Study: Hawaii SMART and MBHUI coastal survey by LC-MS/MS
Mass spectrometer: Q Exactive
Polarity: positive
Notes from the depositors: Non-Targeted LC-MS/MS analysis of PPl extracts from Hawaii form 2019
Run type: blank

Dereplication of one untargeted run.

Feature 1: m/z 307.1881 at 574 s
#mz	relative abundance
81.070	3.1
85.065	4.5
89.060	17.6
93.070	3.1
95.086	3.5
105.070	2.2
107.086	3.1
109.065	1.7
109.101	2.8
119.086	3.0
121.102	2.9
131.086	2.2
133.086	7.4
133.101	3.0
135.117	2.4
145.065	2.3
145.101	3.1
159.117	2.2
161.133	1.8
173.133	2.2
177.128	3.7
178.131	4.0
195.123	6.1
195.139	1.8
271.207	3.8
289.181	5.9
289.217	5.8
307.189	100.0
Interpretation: Ion formula C16H28NaO4+; adduct and structure open. This ion alone may not settle the call.

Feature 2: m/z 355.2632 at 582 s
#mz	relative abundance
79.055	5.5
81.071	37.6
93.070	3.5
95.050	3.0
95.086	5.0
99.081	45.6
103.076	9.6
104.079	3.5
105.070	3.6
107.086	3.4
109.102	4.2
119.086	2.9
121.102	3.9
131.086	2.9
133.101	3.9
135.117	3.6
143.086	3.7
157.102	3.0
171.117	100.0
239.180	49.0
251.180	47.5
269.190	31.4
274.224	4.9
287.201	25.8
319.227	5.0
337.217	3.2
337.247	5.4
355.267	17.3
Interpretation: Fragments: 269.190 C19H25O+, 251.180 C19H23+, 239.180 C18H23+, 171.117 C13H15+, 99.081 C6H11O+, 81.071 C6H9+. Ion formula C24H35O2+; adduct and structure open.

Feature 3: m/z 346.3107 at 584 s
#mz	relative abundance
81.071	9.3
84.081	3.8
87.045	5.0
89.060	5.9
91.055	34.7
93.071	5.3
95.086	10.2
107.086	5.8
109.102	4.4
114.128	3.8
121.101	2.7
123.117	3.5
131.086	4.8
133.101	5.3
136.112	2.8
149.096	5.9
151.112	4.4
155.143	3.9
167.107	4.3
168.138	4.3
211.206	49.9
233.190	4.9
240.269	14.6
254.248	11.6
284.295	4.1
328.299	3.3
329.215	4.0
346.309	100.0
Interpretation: No confident match or formula.

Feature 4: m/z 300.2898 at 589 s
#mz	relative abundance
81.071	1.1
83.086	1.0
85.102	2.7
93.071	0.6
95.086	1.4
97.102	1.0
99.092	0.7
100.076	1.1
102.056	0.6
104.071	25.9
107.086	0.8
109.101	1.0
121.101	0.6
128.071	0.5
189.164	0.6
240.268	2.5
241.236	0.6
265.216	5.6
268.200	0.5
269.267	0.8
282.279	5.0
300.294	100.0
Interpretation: Not annotated.

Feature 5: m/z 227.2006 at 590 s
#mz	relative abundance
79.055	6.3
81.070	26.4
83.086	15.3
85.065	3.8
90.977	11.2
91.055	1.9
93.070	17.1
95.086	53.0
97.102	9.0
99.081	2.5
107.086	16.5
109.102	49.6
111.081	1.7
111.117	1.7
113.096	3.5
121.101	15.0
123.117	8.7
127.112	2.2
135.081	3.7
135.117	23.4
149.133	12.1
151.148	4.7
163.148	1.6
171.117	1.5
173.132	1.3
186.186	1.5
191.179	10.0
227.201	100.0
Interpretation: Fragment formulas: 109.102 C8H13+, 95.086 C7H11+, 93.070 C7H9+, 81.070 C6H9+. Ion formula C14H27O2+; adduct and structure open.

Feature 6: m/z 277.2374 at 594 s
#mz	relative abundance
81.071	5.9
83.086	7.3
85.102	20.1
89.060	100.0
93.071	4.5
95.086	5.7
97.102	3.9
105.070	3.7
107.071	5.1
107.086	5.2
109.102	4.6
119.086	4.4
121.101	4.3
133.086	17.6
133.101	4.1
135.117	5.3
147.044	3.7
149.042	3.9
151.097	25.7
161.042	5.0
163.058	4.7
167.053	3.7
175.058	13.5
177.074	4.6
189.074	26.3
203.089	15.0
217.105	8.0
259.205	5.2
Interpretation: Fragment formulas: 151.097 C6H15O4+, 85.102 C6H13+. Ion C15H33O4+, likely [M+H]+ of C15H32O4; structure open.
Ranked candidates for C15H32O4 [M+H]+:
2-[2-(2-nonoxyethoxy)ethoxy]ethanol, CCCCCCCCCOCCOCCOCCO, p=0.17
something else, p=0.83

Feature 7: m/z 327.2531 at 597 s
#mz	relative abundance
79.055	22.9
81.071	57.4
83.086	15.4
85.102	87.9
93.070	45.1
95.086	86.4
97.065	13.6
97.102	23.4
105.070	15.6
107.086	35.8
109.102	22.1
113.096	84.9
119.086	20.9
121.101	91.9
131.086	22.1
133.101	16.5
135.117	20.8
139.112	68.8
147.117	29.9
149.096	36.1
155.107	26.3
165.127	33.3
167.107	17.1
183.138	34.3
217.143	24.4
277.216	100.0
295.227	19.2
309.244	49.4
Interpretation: Fragments: 277.216 C18H29O2+, 121.101 C9H13+, 95.086 C7H11+, 85.102 C6H13+. Ion C19H35O4+, likely [M+H]+ of C19H34O4; structure open. Likely class: Fatty Acyls.

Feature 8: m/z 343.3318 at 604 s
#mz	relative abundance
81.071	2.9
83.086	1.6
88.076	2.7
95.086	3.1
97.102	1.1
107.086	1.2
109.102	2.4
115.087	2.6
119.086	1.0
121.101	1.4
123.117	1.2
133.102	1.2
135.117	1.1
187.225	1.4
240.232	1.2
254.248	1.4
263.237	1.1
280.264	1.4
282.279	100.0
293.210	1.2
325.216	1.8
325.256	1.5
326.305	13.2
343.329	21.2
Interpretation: Ion C20H43N2O2+, likely [M+H]+ of C20H42N2O2; structure open.
